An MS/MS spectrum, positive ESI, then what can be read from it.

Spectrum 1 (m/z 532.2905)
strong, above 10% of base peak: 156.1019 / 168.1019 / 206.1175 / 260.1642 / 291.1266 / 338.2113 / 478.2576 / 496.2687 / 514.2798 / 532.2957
Not annotated. Elutes at 4.3 min.

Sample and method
Organism: Alternaria
Mass spectrometer: Q Exactive
Method: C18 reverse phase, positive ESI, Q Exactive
Material: fungal culture extract
Time: 3 weeks
Extract: ethyl acetate
Data set: Chemical and Genetic Fungal Diversity
Repository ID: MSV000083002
